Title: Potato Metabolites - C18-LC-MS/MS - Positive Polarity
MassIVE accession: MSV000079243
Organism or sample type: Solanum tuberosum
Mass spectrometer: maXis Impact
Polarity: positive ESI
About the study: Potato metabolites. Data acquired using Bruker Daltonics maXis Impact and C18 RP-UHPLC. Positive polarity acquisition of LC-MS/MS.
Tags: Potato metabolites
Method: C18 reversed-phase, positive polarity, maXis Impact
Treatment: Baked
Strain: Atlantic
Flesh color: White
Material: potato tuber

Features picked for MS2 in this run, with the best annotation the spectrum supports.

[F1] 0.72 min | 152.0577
{80.0227 (0.03)  82.0411 (0.04)  89.0391 (0.04)  90.0816 (0.02)  91.0545 (0.16)  92.0264 (0.03)  92.0560 (0.03)  93.0094 (0.02)  94.0402 (0.03)  103.0526 (0.03)  105.0362 (0.03)  107.0342 (0.10) [C4H3N4+]  107.0480 (0.08)  108.0530 (0.03)  109.0247 (0.02)  109.0506 (0.04)  110.0358 (0.37) [C4H4N3O+]  111.0333 (0.04)  118.0392 (0.02)  119.0468 (0.07)  120.0571 (0.06)  121.0313 (0.02)  128.0429 (0.08)  134.0435 (0.06)  134.9922 (0.02)  135.0297 (1.00) [C5H3N4O+]  136.0311 (0.09)  136.0486 (0.08)  137.0529 (0.02)  137.0748 (0.02)  152.0563 (0.12) [C5H6N5O+ precursor]}
Interpretation: The ion is C5H6N5O+.

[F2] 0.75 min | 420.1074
{76.0217 (0.08) [C2H6NS+]  84.0439 (0.09) [C4H6NO+]  84.0809 (0.08) [C5H10N+]  113.0227 (0.38) [C5H5O3+]  116.0161 (0.33) [C4H6NOS+]  117.0220 (0.06)  129.0631 (0.06)  129.1017 (0.10)  130.0490 (0.34) [C5H8NO3+]  132.9799 (0.05)  142.0314 (0.26) [C6H8NOS+]  144.0109 (0.24) [C5H6NO2S+]  147.0675 (0.05)  160.0757 (0.08) [C10H10NO+]  162.0221 (1.00) [C5H8NO3S+]  163.0253 (0.12)  170.0270 (0.24) [C7H8NO2S+]  171.0266 (0.07) [C11H7S+]  179.0480 (0.95)  180.0514 (0.08)  181.0502 (0.06)  187.0522 (0.08) [C7H11N2O2S+]  199.0052 (0.08) [C8H7O4S+]  215.0463 (0.10) [C11H7N2O3+]  215.1382 (0.07) [C10H19N2O3+]  227.0459 (0.05) [C12H7N2O3+]  229.0278 (0.10) [C8H9N2O4S+]  231.0433 (0.15) [C8H11N2O4S+]  233.0579 (0.43) [C8H13N2O4S+]  234.0577 (0.07)  245.0606 (0.16)  273.0510 (0.09) [C13H9N2O5+]  291.0646 (0.10) [C10H15N2O6S+]  308.0910 (0.11) [C10H18N3O6S+]  309.0931 (0.05)  345.0764 (0.05) [C13H17N2O7S+]}
Interpretation: Ion C15H22N3O9S+, likely [M+H]+ of C15H21N3O9S; structure open. Class: Carboxylic acids and derivatives.

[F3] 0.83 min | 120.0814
{77.0391 (0.12) [C6H5+]  77.0548 (0.06)  78.0402 (0.05)  79.0553 (0.03)  90.0491 (0.06)  91.0537 (0.76) [C7H7+]  92.0568 (0.10)  93.0669 (0.04)  94.0738 (0.03)  102.0452 (0.24)  103.0537 (1.00) [C8H7+]  103.9017 (0.03)  104.0574 (0.13)  104.0882 (0.04)  105.0296 (0.05)  106.0633 (0.02)  108.1209 (0.02)  118.0641 (0.26)  120.0798 (0.34)}
Interpretation: The ion is C8H10N+. May be an in-source fragment.

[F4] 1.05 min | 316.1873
{84.0807 (0.09) [C5H10N+]  86.0961 (0.22) [C5H12N+]  87.0964 (0.07)  90.0544 (0.08) [C3H8NO2+]  98.0248 (0.07) [C4H4NO2+]  98.0581 (0.08)  99.0550 (0.09) [C4H7N2O+]  102.0538 (0.06) [C4H8NO2+]  105.0707 (0.09) [C8H9+]  110.0258 (0.06)  110.0965 (0.10) [C7H12N+]  113.0347 (0.07) [C4H5N2O2+]  113.1121 (0.10)  116.0703 (1.00) [C5H10NO2+]  116.0964 (0.07)  117.0739 (0.08)  128.1060 (0.28) [C7H14NO+]  129.1024 (0.09)  138.0900 (0.30) [C8H12NO+]  141.1013 (0.34) [C7H13N2O+]  142.0849 (0.12) [C7H12NO2+]  153.1013 (0.08) [C8H13N2O+]  155.1166 (0.26) [C8H15N2O+]  170.0482 (0.07)  173.1274 (0.37) [C8H17N2O2+]  181.1019 (0.06)  183.1115 (0.11) [C9H15N2O2+]  185.1660 (0.08) [C10H21N2O+]  187.0672 (0.10)  199.1091 (0.11) [C9H15N2O3+]  200.1374 (0.13)  201.1232 (0.10) [C9H17N2O3+]  215.1363 (0.12)  217.1163 (0.41) [C9H17N2O4+]  227.1040 (0.13) [C10H15N2O4+]  250.1312 (0.06)}
Interpretation: Ion C14H26N3O5+, likely [M+H]+ of C14H25N3O5; structure open.
Possible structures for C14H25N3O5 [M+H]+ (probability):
  Val-Thr-Pro, CC(C)C(N)C(=O)NC(C(=O)N1CCCC1C(=O)O)C(C)O 0.45
  Thr-Val-Pro, CC(C)C(NC(=O)C(N)C(C)O)C(=O)N1CCCC1C(=O)O 0.05
  Leu-Ser-Pro, CC(C)CC(N)C(=O)NC(CO)C(=O)N1CCCC1C(=O)O 0.04
  other 0.46

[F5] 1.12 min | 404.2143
{86.0966 (0.16) [C5H12N+]  87.0541 (0.04)  115.0498 (0.36) [C4H7N2O2+]  129.0651 (0.07) [C5H9N2O2+]  155.1163 (0.10)  157.0611 (0.50) [C6H9N2O3+]  158.0639 (0.05)  166.0860 (0.04) [C9H12NO2+]  167.0434 (0.14)  168.0288 (0.06) [C7H6NO4+]  170.0944 (0.04)  171.0768 (0.07) [C7H11N2O3+]  174.0866 (0.35) [C6H12N3O3+]  181.0623 (0.08) [C8H9N2O3+]  183.1123 (0.14) [C9H15N2O2+]  184.0715 (0.06) [C7H10N3O3+]  185.0561 (0.39) [C7H9N2O4+]  186.0550 (0.06) [C11H8NO2+]  193.0981 (0.05) [C10H13N2O2+]  198.0846 (0.05)  199.0699 (0.05)  200.1385 (0.23) [C9H18N3O2+]  201.1394 (0.05)  202.0827 (1.00) [C7H12N3O4+]  203.0840 (0.07)  203.1384 (0.18) [C9H19N2O3+]  211.1055 (0.08)  216.0970 (0.17) [C8H14N3O4+]  228.1345 (0.07) [C10H18N3O3+]  237.1227 (0.05) [C12H17N2O3+]  270.1454 (0.26) [C12H20N3O4+]  271.1468 (0.08)  282.1434 (0.04) [C13H20N3O4+]  283.1288 (0.04) [C13H19N2O5+]  297.1569 (0.04) [C13H21N4O4+]  300.1547 (0.06) [C13H22N3O5+]}
Interpretation: Ion C16H30N5O7+, likely [M+H]+ of C16H29N5O7; structure open.
Possible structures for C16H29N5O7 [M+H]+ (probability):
  CC(C)CC(NC(=O)C(CC(N)=O)NC(=O)C(N)CO)C(=O)NC(C)C(=O)O (in silico) 0.12
  CCC(C)C(NC(=O)C(CC(N)=O)NC(=O)C(N)CO)C(=O)NC(C)C(=O)O (in silico) 0.04
  other 0.84
